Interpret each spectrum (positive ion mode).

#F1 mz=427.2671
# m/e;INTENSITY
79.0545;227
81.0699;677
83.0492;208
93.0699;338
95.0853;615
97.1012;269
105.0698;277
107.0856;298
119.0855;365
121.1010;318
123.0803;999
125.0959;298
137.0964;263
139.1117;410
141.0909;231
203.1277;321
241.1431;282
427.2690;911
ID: Tentative composition C23H39O7+. This ion alone may not settle the call. (p = 0.63). RT = 4.7 min.
Peaks:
m/z 79.0545 C6H7+
m/z 81.0699 C6H9+
m/z 83.0492 C5H7O+
m/z 93.0699 C7H9+
m/z 95.0853 C7H11+
m/z 97.1012 C7H13+
m/z 105.0698 C8H9+
m/z 107.0856 C8H11+
m/z 119.0855 C9H11+
m/z 123.0803 C8H11O+
m/z 125.0959 C8H13O+
m/z 137.0964 C9H13O+
m/z 139.1117 C9H15O+
m/z 141.0909 C8H13O2+
m/z 203.1277 C10H19O4+
m/z 241.1431 C13H21O4+
m/z 427.2690 C23H39O7+ (precursor)

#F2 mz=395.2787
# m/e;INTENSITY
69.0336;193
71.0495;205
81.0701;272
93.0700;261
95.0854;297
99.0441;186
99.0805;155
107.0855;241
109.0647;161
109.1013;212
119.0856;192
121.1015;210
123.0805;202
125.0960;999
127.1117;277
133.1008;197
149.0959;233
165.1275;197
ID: The ion is C23H39O5+. (p = 0.98). RT = 4.7 min.
Peaks:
m/z 69.0336 C4H5O+
m/z 71.0495 C4H7O+
m/z 81.0701 C6H9+
m/z 93.0700 C7H9+
m/z 95.0854 C7H11+
m/z 99.0441 C5H7O2+
m/z 99.0805 C6H11O+
m/z 107.0855 C8H11+
m/z 109.0647 C7H9O+
m/z 109.1013 C8H13+
m/z 119.0856 C9H11+
m/z 123.0805 C8H11O+
m/z 125.0960 C8H13O+
m/z 127.1117 C8H15O+
m/z 133.1008 C10H13+
m/z 149.0959 C10H13O+
m/z 165.1275 C11H17O+

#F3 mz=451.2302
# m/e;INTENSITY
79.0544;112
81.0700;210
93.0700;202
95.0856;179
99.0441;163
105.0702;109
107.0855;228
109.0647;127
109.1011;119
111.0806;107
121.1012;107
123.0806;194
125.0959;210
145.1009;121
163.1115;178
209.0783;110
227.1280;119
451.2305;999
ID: The ion is C22H36NaO8+. This ion alone may not settle the call. (p = 0.96). RT = 4.8 min.
Peaks:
m/z 79.0544 C6H7+
m/z 81.0700 C6H9+
m/z 93.0700 C7H9+
m/z 95.0856 C7H11+
m/z 99.0441 C5H7O2+
m/z 105.0702 C8H9+
m/z 107.0855 C8H11+
m/z 109.0647 C7H9O+
m/z 109.1011 C8H13+
m/z 111.0806 C7H11O+
m/z 123.0806 C8H11O+
m/z 125.0959 C8H13O+
m/z 145.1009 C11H13+
m/z 163.1115 C11H15O+
m/z 209.0783 C9H14NaO4+
m/z 227.1280 C12H19O4+
m/z 451.2305 C22H36NaO8+ (precursor)

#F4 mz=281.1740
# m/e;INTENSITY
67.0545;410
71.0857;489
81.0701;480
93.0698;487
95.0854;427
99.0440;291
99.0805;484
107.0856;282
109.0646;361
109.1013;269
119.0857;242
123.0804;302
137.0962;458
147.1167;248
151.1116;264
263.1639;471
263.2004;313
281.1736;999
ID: The ion is C16H25O4+. This ion alone may not settle the call. (p = 0.97). RT = 4.8 min.
Peaks:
m/z 67.0545 C5H7+
m/z 71.0857 C5H11+
m/z 81.0701 C6H9+
m/z 93.0698 C7H9+
m/z 95.0854 C7H11+
m/z 99.0440 C5H7O2+
m/z 99.0805 C6H11O+
m/z 107.0856 C8H11+
m/z 109.0646 C7H9O+
m/z 109.1013 C8H13+
m/z 119.0857 C9H11+
m/z 123.0804 C8H11O+
m/z 137.0962 C9H13O+
m/z 147.1167 C11H15+
m/z 151.1116 C10H15O+
m/z 263.1639 C16H23O3+ (loss of H2O)
m/z 281.1736 C16H25O4+ (precursor)

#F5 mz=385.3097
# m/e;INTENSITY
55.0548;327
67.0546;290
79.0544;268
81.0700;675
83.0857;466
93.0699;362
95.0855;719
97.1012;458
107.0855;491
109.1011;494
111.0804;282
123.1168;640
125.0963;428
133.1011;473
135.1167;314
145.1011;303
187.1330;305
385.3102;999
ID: The ion is C26H41O2+. (p = 1.00). RT = 4.8 min.
Peaks:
m/z 55.0548 C4H7+
m/z 67.0546 C5H7+
m/z 79.0544 C6H7+
m/z 81.0700 C6H9+
m/z 83.0857 C6H11+
m/z 93.0699 C7H9+
m/z 95.0855 C7H11+
m/z 97.1012 C7H13+
m/z 107.0855 C8H11+
m/z 109.1011 C8H13+
m/z 111.0804 C7H11O+
m/z 123.1168 C9H15+
m/z 125.0963 C8H13O+
m/z 133.1011 C10H13+
m/z 135.1167 C10H15+
m/z 145.1011 C11H13+
m/z 385.3102 C26H41O2+ (precursor)

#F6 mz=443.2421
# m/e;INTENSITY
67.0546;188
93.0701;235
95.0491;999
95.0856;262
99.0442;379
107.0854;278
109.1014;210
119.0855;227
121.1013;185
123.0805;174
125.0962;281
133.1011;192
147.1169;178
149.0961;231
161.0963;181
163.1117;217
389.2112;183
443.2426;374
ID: The ion is C26H35O6+. (p = 1.00). RT = 4.9 min.
Peaks:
m/z 67.0546 C5H7+
m/z 93.0701 C7H9+
m/z 95.0491 C6H7O+
m/z 95.0856 C7H11+
m/z 99.0442 C5H7O2+
m/z 107.0854 C8H11+
m/z 109.1014 C8H13+
m/z 119.0855 C9H11+
m/z 123.0805 C8H11O+
m/z 125.0962 C8H13O+
m/z 133.1011 C10H13+
m/z 147.1169 C11H15+
m/z 149.0961 C10H13O+
m/z 161.0963 C11H13O+
m/z 163.1117 C11H15O+
m/z 389.2112 C26H29O3+ (loss of 3 H2O)
m/z 443.2426 C26H35O6+ (precursor)

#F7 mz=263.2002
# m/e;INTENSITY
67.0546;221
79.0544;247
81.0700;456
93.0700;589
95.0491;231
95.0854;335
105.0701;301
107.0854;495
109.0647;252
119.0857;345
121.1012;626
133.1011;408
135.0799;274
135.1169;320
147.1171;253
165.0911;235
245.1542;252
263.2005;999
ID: The ion is C17H27O2+. (p = 1.00). RT = 4.9 min.
Peaks:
m/z 67.0546 C5H7+
m/z 79.0544 C6H7+
m/z 81.0700 C6H9+
m/z 93.0700 C7H9+
m/z 95.0491 C6H7O+
m/z 95.0854 C7H11+
m/z 105.0701 C8H9+
m/z 107.0854 C8H11+
m/z 109.0647 C7H9O+
m/z 119.0857 C9H11+
m/z 133.1011 C10H13+
m/z 135.0799 C9H11O+
m/z 135.1169 C10H15+
m/z 147.1171 C11H15+
m/z 165.0911 C10H13O2+ (loss of C7H14)
m/z 263.2005 C17H27O2+ (precursor)

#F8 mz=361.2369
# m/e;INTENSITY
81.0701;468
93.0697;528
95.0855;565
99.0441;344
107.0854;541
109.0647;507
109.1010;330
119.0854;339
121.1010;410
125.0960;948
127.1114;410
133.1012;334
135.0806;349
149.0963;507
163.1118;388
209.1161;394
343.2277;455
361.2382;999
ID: The ion is C22H33O4+. (p = 0.97). RT = 4.9 min.
Peaks:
m/z 81.0701 C6H9+
m/z 93.0697 C7H9+
m/z 95.0855 C7H11+
m/z 99.0441 C5H7O2+
m/z 107.0854 C8H11+
m/z 109.0647 C7H9O+
m/z 109.1010 C8H13+
m/z 119.0854 C9H11+
m/z 125.0960 C8H13O+
m/z 127.1114 C8H15O+
m/z 133.1012 C10H13+
m/z 135.0806 C9H11O+
m/z 149.0963 C10H13O+
m/z 163.1118 C11H15O+
m/z 343.2277 C22H31O3+ (loss of H2O)
m/z 361.2382 C22H33O4+ (precursor)

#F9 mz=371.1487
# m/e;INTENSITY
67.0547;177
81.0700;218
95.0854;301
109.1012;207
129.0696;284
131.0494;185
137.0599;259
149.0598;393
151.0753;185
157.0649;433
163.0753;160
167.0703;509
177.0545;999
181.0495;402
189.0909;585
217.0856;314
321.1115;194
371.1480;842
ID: The ion is C21H23O6+. (p = 1.00). RT = 5.0 min.
Peaks:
m/z 67.0547 C5H7+
m/z 81.0700 C6H9+
m/z 95.0854 C7H11+
m/z 109.1012 C8H13+
m/z 129.0696 C10H9+
m/z 131.0494 C9H7O+
m/z 137.0599 C8H9O2+
m/z 149.0598 C9H9O2+
m/z 151.0753 C9H11O2+
m/z 157.0649 C11H9O+
m/z 163.0753 C10H11O2+
m/z 167.0703 C9H11O3+
m/z 177.0545 C10H9O3+
m/z 181.0495 C9H9O4+
m/z 189.0909 C12H13O2+
m/z 217.0856 C13H13O3+
m/z 321.1115 C20H17O4+ (loss of CH6O2)
m/z 371.1480 C21H23O6+ (precursor)

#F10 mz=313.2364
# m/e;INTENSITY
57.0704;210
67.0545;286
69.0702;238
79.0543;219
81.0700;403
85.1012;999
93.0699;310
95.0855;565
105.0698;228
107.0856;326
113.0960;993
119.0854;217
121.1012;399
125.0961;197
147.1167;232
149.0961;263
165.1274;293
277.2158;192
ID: The ion is C18H33O4+. (p = 0.99). RT = 5.0 min.
Peaks:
m/z 57.0704 C4H9+
m/z 67.0545 C5H7+
m/z 69.0702 C5H9+
m/z 79.0543 C6H7+
m/z 81.0700 C6H9+
m/z 85.1012 C6H13+
m/z 93.0699 C7H9+
m/z 95.0855 C7H11+
m/z 105.0698 C8H9+
m/z 107.0856 C8H11+
m/z 113.0960 C7H13O+
m/z 119.0854 C9H11+
m/z 125.0961 C8H13O+
m/z 147.1167 C11H15+
m/z 149.0961 C10H13O+
m/z 165.1274 C11H17O+
m/z 277.2158 C18H29O2+ (loss of 2 H2O)
Ranked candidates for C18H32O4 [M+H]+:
0.13 10,12-dioxooctadecanoic acid, CCCCCCC(=O)CC(=O)CCCCCCCCC(=O)O
0.87 none of these

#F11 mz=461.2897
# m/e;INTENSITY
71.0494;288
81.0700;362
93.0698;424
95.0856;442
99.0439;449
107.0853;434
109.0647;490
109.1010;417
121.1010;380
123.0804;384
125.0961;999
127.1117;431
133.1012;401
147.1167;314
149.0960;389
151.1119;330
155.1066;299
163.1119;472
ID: The ion is C27H41O6+. (p = 0.93). RT = 5.0 min.
Peaks:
m/z 71.0494 C4H7O+
m/z 81.0700 C6H9+
m/z 93.0698 C7H9+
m/z 95.0856 C7H11+
m/z 99.0439 C5H7O2+
m/z 107.0853 C8H11+
m/z 109.0647 C7H9O+
m/z 109.1010 C8H13+
m/z 123.0804 C8H11O+
m/z 125.0961 C8H13O+
m/z 127.1117 C8H15O+
m/z 133.1012 C10H13+
m/z 147.1167 C11H15+
m/z 149.0960 C10H13O+
m/z 151.1119 C10H15O+
m/z 155.1066 C9H15O2+
m/z 163.1119 C11H15O+

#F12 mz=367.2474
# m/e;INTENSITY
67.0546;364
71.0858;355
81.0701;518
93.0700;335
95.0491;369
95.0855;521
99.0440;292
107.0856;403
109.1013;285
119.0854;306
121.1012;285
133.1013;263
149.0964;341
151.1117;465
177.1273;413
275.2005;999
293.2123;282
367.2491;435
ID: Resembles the [M+H]+ spectrum of MG 18:3 (m/z 353.2686); the precursor differs by +O -H2. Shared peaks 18, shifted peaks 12. Likely C21H34O5, observed as [M+H]+. The scaffold is a hypothesis. RT = 5.0 min.
Peaks:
m/z 67.0546 C5H7+
m/z 81.0701 C6H9+
m/z 93.0700 C7H9+
m/z 95.0491 C6H7O+
m/z 95.0855 C7H11+
m/z 99.0440 C5H7O2+
m/z 107.0856 C8H11+
m/z 109.1013 C8H13+
m/z 119.0854 C9H11+
m/z 133.1013 C10H13+
m/z 149.0964 C10H13O+
m/z 151.1117 C10H15O+
m/z 177.1273 C12H17O+
m/z 275.2005 C18H27O2+ (loss of C3H8O3)
m/z 367.2491 C21H35O5+ (precursor)

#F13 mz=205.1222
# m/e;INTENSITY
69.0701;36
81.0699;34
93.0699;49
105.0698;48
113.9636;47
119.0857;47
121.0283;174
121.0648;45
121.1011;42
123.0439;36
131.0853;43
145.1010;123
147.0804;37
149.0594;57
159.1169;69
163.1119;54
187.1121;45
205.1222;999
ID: The ion is C13H17O2+. (p = 1.00). RT = 5.0 min.
Peaks:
m/z 69.0701 C5H9+
m/z 81.0699 C6H9+
m/z 93.0699 C7H9+
m/z 105.0698 C8H9+
m/z 119.0857 C9H11+ (loss of C4H6O2)
m/z 121.0283 C7H5O2+ (loss of C6H12)
m/z 121.0648 C8H9O+ (loss of C5H8O)
m/z 123.0439 C7H7O2+ (loss of C6H10)
m/z 131.0853 C10H11+ (loss of C3H6O2)
m/z 145.1010 C11H13+ (loss of C2H4O2)
m/z 147.0804 C10H11O+ (loss of C3H6O)
m/z 149.0594 C9H9O2+ (loss of C4H8)
m/z 159.1169 C12H15+ (loss of CH2O2)
m/z 163.1119 C11H15O+ (loss of C2H2O)
m/z 187.1121 C13H15O+ (loss of H2O)
m/z 205.1222 C13H17O2+ (precursor)

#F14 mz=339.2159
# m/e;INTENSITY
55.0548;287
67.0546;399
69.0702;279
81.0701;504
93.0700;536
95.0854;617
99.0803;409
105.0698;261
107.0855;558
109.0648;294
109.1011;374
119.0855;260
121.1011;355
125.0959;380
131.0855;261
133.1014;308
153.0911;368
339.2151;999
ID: The ion is C19H31O5+. This ion alone may not settle the call. (p = 0.97). RT = 5.1 min.
Peaks:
m/z 55.0548 C4H7+
m/z 67.0546 C5H7+
m/z 69.0702 C5H9+
m/z 81.0701 C6H9+
m/z 93.0700 C7H9+
m/z 95.0854 C7H11+
m/z 99.0803 C6H11O+
m/z 105.0698 C8H9+
m/z 107.0855 C8H11+
m/z 109.0648 C7H9O+
m/z 109.1011 C8H13+
m/z 119.0855 C9H11+
m/z 125.0959 C8H13O+
m/z 131.0855 C10H11+
m/z 133.1014 C10H13+
m/z 153.0911 C9H13O2+
m/z 339.2151 C19H31O5+ (precursor)

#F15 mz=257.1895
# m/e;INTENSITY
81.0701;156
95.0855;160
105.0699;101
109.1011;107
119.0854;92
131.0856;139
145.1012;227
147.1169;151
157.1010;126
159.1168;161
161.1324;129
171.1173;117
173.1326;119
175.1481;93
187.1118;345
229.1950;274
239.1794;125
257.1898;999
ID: The ion is C18H25O+. (p = 1.00). RT = 5.2 min.
Peaks:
m/z 81.0701 C6H9+
m/z 95.0855 C7H11+
m/z 105.0699 C8H9+
m/z 109.1011 C8H13+
m/z 119.0854 C9H11+
m/z 131.0856 C10H11+
m/z 145.1012 C11H13+
m/z 147.1169 C11H15+
m/z 157.1010 C12H13+
m/z 159.1168 C12H15+ (loss of C6H10O)
m/z 161.1324 C12H17+ (loss of C6H8O)
m/z 171.1173 C13H15+ (loss of C5H10O)
m/z 173.1326 C13H17+ (loss of C5H8O)
m/z 175.1481 C13H19+ (loss of C5H6O)
m/z 187.1118 C13H15O+ (loss of C5H10)
m/z 229.1950 C17H25+ (loss of CO)
m/z 239.1794 C18H23+ (loss of H2O)
m/z 257.1898 C18H25O+ (precursor)

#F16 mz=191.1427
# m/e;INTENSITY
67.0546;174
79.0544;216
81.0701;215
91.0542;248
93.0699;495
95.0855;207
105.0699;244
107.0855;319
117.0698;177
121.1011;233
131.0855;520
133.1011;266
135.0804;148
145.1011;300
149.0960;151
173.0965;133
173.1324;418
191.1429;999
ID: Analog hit: Dihydrojasmonic Acid | CCCCCC1C(=O)CCC1CC(=O)O | [M+H-2H2O]+ | delta +14.0157 | +CH2. (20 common, 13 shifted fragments) Ion formula C13H19O+. Likely change: one more CH2 (methylated form or homolog). Treat the relationship as a lead only. RT = 5.2 min.
Peaks:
m/z 67.0546 C5H7+
m/z 79.0544 C6H7+
m/z 81.0701 C6H9+
m/z 91.0542 C7H7+
m/z 93.0699 C7H9+ (loss of C6H10O)
m/z 95.0855 C7H11+ (loss of C6H8O)
m/z 105.0699 C8H9+ (loss of C5H10O)
m/z 107.0855 C8H11+ (loss of C5H8O)
m/z 117.0698 C9H9+ (loss of C4H10O)
m/z 131.0855 C10H11+ (loss of C3H8O)
m/z 133.1011 C10H13+ (loss of C3H6O)
m/z 135.0804 C9H11O+ (loss of C4H8)
m/z 145.1011 C11H13+ (loss of C2H6O)
m/z 149.0960 C10H13O+ (loss of C3H6)
m/z 173.1324 C13H17+ (loss of H2O)
m/z 191.1429 C13H19O+ (precursor)

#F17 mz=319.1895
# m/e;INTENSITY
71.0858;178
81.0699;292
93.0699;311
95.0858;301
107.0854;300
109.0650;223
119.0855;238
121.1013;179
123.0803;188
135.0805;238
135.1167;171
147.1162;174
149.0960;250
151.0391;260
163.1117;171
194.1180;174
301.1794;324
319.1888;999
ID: The ion is C19H27O4+. (p = 0.93). RT = 5.2 min.
Peaks:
m/z 71.0858 C5H11+
m/z 81.0699 C6H9+
m/z 93.0699 C7H9+
m/z 95.0858 C7H11+
m/z 107.0854 C8H11+
m/z 109.0650 C7H9O+
m/z 119.0855 C9H11+
m/z 123.0803 C8H11O+
m/z 135.0805 C9H11O+
m/z 135.1167 C10H15+
m/z 147.1162 C11H15+
m/z 149.0960 C10H13O+
m/z 151.0391 C8H7O3+
m/z 163.1117 C11H15O+
m/z 301.1794 C19H25O3+ (loss of H2O)
m/z 319.1888 C19H27O4+ (precursor)

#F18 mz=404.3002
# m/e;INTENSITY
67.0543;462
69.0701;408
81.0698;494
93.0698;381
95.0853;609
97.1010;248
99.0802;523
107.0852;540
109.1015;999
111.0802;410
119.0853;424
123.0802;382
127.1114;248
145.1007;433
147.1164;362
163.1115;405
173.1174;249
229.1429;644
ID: C21H42NO6+; most likely C21H38O6 as [M+NH4]+. No structure assigned. (p = 0.98). RT = 5.2 min.
Peaks:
m/z 67.0543 C5H7+
m/z 69.0701 C5H9+
m/z 81.0698 C6H9+
m/z 93.0698 C7H9+
m/z 95.0853 C7H11+
m/z 97.1010 C7H13+
m/z 99.0802 C6H11O+
m/z 107.0852 C8H11+
m/z 109.1015 C8H13+
m/z 111.0802 C7H11O+
m/z 119.0853 C9H11+
m/z 123.0802 C8H11O+
m/z 127.1114 C8H15O+
m/z 145.1007 C11H13+
m/z 147.1164 C11H15+
m/z 163.1115 C11H15O+
m/z 173.1174 C9H17O3+
m/z 229.1429 C12H21O4+

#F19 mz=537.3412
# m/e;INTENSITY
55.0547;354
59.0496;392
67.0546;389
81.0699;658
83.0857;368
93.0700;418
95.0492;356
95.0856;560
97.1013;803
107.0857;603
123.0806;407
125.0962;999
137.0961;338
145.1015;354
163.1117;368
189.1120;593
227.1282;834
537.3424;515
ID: The ion is C30H49O8+. (p = 0.93). RT = 5.2 min.
Peaks:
m/z 55.0547 C4H7+
m/z 59.0496 C3H7O+
m/z 67.0546 C5H7+
m/z 81.0699 C6H9+
m/z 83.0857 C6H11+
m/z 93.0700 C7H9+
m/z 95.0492 C6H7O+
m/z 95.0856 C7H11+
m/z 97.1013 C7H13+
m/z 107.0857 C8H11+
m/z 123.0806 C8H11O+
m/z 125.0962 C8H13O+
m/z 137.0961 C9H13O+
m/z 145.1015 C11H13+
m/z 163.1117 C11H15O+
m/z 189.1120 C9H17O4+
m/z 227.1282 C12H19O4+
m/z 537.3424 C30H49O8+ (precursor)

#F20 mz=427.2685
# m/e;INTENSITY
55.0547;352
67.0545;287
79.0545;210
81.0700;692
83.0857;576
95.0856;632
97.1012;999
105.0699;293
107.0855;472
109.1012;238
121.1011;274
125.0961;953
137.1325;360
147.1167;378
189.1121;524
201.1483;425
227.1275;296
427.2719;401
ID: C23H39O7+; most likely C23H38O7 as [M+H]+. No structure assigned. (p = 0.72). RT = 5.4 min.
Peaks:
m/z 55.0547 C4H7+
m/z 67.0545 C5H7+
m/z 79.0545 C6H7+
m/z 81.0700 C6H9+
m/z 83.0857 C6H11+
m/z 95.0856 C7H11+
m/z 97.1012 C7H13+
m/z 105.0699 C8H9+
m/z 107.0855 C8H11+
m/z 109.1012 C8H13+
m/z 125.0961 C8H13O+
m/z 137.1325 C10H17+
m/z 147.1167 C11H15+
m/z 189.1121 C9H17O4+
m/z 201.1483 C11H21O3+
m/z 227.1275 C12H19O4+
m/z 427.2719 C23H39O7+ (precursor)

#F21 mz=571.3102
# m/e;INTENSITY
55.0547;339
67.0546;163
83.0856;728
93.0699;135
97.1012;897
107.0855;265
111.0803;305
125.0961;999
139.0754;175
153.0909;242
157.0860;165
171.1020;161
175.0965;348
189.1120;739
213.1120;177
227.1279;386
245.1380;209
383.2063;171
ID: Tentative composition C29H47O11+. (p = 0.78). RT = 5.4 min.
Peaks:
m/z 55.0547 C4H7+
m/z 67.0546 C5H7+
m/z 83.0856 C6H11+
m/z 93.0699 C7H9+
m/z 97.1012 C7H13+
m/z 107.0855 C8H11+
m/z 111.0803 C7H11O+
m/z 125.0961 C8H13O+
m/z 139.0754 C8H11O2+
m/z 153.0909 C9H13O2+
m/z 157.0860 C8H13O3+
m/z 171.1020 C9H15O3+
m/z 175.0965 C8H15O4+
m/z 189.1120 C9H17O4+
m/z 213.1120 C11H17O4+
m/z 227.1279 C12H19O4+
m/z 245.1380 C12H21O5+
m/z 383.2063 C20H31O7+

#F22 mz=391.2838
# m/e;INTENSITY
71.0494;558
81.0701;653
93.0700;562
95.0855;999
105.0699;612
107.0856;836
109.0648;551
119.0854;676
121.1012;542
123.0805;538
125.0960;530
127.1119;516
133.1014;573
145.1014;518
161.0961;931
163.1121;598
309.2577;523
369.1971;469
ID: C24H39O4+; most likely C24H38O4 as [M+H]+. No structure assigned. (p = 0.84). RT = 5.4 min.
Peaks:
m/z 71.0494 C4H7O+
m/z 81.0701 C6H9+
m/z 93.0700 C7H9+
m/z 95.0855 C7H11+
m/z 105.0699 C8H9+
m/z 107.0856 C8H11+
m/z 109.0648 C7H9O+
m/z 119.0854 C9H11+
m/z 123.0805 C8H11O+
m/z 125.0960 C8H13O+
m/z 127.1119 C8H15O+
m/z 133.1014 C10H13+
m/z 145.1014 C11H13+
m/z 161.0961 C11H13O+
m/z 163.1121 C11H15O+
m/z 309.2577 C23H33+ (loss of CH6O4)

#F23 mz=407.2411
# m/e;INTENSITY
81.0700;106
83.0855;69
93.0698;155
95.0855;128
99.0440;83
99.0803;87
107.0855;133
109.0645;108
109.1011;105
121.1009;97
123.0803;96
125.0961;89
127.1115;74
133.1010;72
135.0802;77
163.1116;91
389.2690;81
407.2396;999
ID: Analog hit: a known compound | CC(=O)OC1C(O)C(C)(O)C(C=CC(=O)O)C2(C)CCCC(C)(C)C12 | [M+Na]+ | delta +30.0470 | +C2H6. 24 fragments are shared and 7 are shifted. So [M+Na]+ of C21H36O6. The link is tentative. RT = 5.5 min.
Peaks:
m/z 81.0700 C6H9+
m/z 83.0855 C6H11+
m/z 93.0698 C7H9+
m/z 95.0855 C7H11+
m/z 99.0440 C5H7O2+
m/z 99.0803 C6H11O+
m/z 107.0855 C8H11+
m/z 109.0645 C7H9O+
m/z 109.1011 C8H13+
m/z 123.0803 C8H11O+
m/z 125.0961 C8H13O+
m/z 127.1115 C8H15O+
m/z 133.1010 C10H13+
m/z 135.0802 C9H11O+
m/z 407.2396 C21H36NaO6+ (precursor)

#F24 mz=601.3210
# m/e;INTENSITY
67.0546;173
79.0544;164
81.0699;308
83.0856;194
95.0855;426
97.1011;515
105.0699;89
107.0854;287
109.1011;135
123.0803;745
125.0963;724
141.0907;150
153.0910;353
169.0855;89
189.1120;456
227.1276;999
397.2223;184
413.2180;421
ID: C30H49O12+; most likely C30H48O12 as [M+H]+. No structure assigned. (p = 0.91). RT = 5.5 min.
Peaks:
m/z 67.0546 C5H7+
m/z 79.0544 C6H7+
m/z 81.0699 C6H9+
m/z 83.0856 C6H11+
m/z 95.0855 C7H11+
m/z 97.1011 C7H13+
m/z 105.0699 C8H9+
m/z 107.0854 C8H11+
m/z 109.1011 C8H13+
m/z 123.0803 C8H11O+
m/z 125.0963 C8H13O+
m/z 141.0907 C8H13O2+
m/z 153.0910 C9H13O2+
m/z 169.0855 C9H13O3+
m/z 189.1120 C9H17O4+
m/z 227.1276 C12H19O4+
m/z 397.2223 C21H33O7+
m/z 413.2180 C21H33O8+

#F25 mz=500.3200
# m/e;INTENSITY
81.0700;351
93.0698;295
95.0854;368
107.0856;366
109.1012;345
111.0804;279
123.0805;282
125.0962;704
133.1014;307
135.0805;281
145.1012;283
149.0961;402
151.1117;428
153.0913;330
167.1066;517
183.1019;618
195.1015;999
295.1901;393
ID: C26H46NO8+; most likely C26H42O8 as [M+NH4]+. No structure assigned. (p = 0.93). RT = 5.5 min.
Peaks:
m/z 81.0700 C6H9+
m/z 93.0698 C7H9+
m/z 95.0854 C7H11+
m/z 107.0856 C8H11+
m/z 109.1012 C8H13+
m/z 111.0804 C7H11O+
m/z 123.0805 C8H11O+
m/z 125.0962 C8H13O+
m/z 133.1014 C10H13+
m/z 135.0805 C9H11O+
m/z 145.1012 C11H13+
m/z 149.0961 C10H13O+
m/z 151.1117 C10H15O+
m/z 153.0913 C9H13O2+
m/z 167.1066 C10H15O2+
m/z 183.1019 C10H15O3+
m/z 195.1015 C11H15O3+
m/z 295.1901 C17H27O4+

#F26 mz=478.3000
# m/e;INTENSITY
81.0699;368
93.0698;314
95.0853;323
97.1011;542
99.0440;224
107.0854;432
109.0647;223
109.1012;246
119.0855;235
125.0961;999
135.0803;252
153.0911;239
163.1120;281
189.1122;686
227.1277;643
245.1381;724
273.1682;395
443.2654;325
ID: C23H44NO9+; most likely C23H40O9 as [M+NH4]+. No structure assigned. (p = 0.93). RT = 5.5 min.
Peaks:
m/z 81.0699 C6H9+
m/z 93.0698 C7H9+
m/z 95.0853 C7H11+
m/z 97.1011 C7H13+
m/z 99.0440 C5H7O2+
m/z 107.0854 C8H11+
m/z 109.0647 C7H9O+
m/z 109.1012 C8H13+
m/z 119.0855 C9H11+
m/z 125.0961 C8H13O+
m/z 135.0803 C9H11O+
m/z 153.0911 C9H13O2+
m/z 163.1120 C11H15O+
m/z 189.1122 C9H17O4+
m/z 227.1277 C12H19O4+
m/z 245.1381 C12H21O5+
m/z 443.2654 C23H39O8+ (loss of H2O + NH3)
Ranked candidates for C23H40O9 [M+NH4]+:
0.08 CCOC(=O)CCCCCCCC(=O)OCC(O)COC(=O)CCCCCCCC(=O)O (in silico)
0.06 CCOC(=O)CCCCCCCC(=O)OCC(CO)OC(=O)CCCCCCCC(=O)O (in silico)
0.03 CCOC(=O)CCCCCCCC(=O)OC(CO)COC(=O)CCCCCCCC(=O)O (in silico)
0.83 none of these

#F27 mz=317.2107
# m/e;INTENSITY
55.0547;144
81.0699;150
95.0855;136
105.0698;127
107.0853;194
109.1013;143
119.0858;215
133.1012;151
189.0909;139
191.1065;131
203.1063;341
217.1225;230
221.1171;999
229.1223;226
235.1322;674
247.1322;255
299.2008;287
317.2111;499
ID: The ion is C20H29O3+. (p = 1.00). RT = 5.5 min.
Peaks:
m/z 55.0547 C4H7+
m/z 81.0699 C6H9+
m/z 95.0855 C7H11+
m/z 105.0698 C8H9+
m/z 107.0853 C8H11+
m/z 109.1013 C8H13+
m/z 119.0858 C9H11+
m/z 133.1012 C10H13+
m/z 189.0909 C12H13O2+
m/z 191.1065 C12H15O2+
m/z 203.1063 C13H15O2+
m/z 217.1225 C14H17O2+
m/z 221.1171 C13H17O3+ (loss of C7H12)
m/z 229.1223 C15H17O2+ (loss of C5H12O)
m/z 235.1322 C14H19O3+ (loss of C6H10)
m/z 247.1322 C15H19O3+ (loss of C5H10)
m/z 299.2008 C20H27O2+ (loss of H2O)
m/z 317.2111 C20H29O3+ (precursor)

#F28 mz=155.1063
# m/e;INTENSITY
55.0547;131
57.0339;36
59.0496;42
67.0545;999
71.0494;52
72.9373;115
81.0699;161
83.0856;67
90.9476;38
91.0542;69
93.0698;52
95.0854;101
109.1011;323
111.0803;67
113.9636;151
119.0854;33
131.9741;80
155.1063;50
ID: The ion is C9H15O2+. (p = 1.00). RT = 5.6 min.
Peaks:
m/z 55.0547 C4H7+
m/z 59.0496 C3H7O+ (loss of C6H8O)
m/z 67.0545 C5H7+ (loss of C4H8O2)
m/z 71.0494 C4H7O+ (loss of C5H8O)
m/z 81.0699 C6H9+ (loss of C3H6O2)
m/z 83.0856 C6H11+ (loss of C3H4O2)
m/z 91.0542 C7H7+ (loss of C2H8O2)
m/z 93.0698 C7H9+ (loss of C2H6O2)
m/z 95.0854 C7H11+ (loss of C2H4O2)
m/z 109.1011 C8H13+ (loss of CH2O2)
m/z 111.0803 C7H11O+ (loss of C2H4O)
m/z 155.1063 C9H15O2+ (precursor)

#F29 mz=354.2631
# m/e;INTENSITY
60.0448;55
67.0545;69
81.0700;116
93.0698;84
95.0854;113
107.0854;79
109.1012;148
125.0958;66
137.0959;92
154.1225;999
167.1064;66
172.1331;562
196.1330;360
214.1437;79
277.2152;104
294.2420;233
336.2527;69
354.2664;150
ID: The ion is C20H36NO4+. (p = 0.98). RT = 5.6 min.
Peaks:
m/z 60.0448 C2H6NO+
m/z 67.0545 C5H7+
m/z 81.0700 C6H9+
m/z 93.0698 C7H9+
m/z 95.0854 C7H11+
m/z 107.0854 C8H11+
m/z 109.1012 C8H13+
m/z 125.0958 C8H13O+
m/z 137.0959 C9H13O+
m/z 154.1225 C9H16NO+
m/z 167.1064 C10H15O2+
m/z 172.1331 C9H18NO2+
m/z 196.1330 C11H18NO2+
m/z 214.1437 C11H20NO3+
m/z 277.2152 C18H29O2+ (loss of C2H7NO2)
m/z 294.2420 C18H32NO2+ (loss of C2H4O2)
m/z 336.2527 C20H34NO3+ (loss of H2O)
m/z 354.2664 C20H36NO4+ (precursor)

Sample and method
Source: Homo sapiens
Mass spectrometer: Q Exactive
Preparation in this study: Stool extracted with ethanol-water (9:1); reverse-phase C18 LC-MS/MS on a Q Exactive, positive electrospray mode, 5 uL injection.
Material: stool
Treatment: baseline (normal sleep)
Method: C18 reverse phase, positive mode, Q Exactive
Time: visit 2
Extract: ethanol-water (9:1)
Project: ONR Primary - Stool
Tags: metabolomics, GNPS, Humans, Sleep
Repository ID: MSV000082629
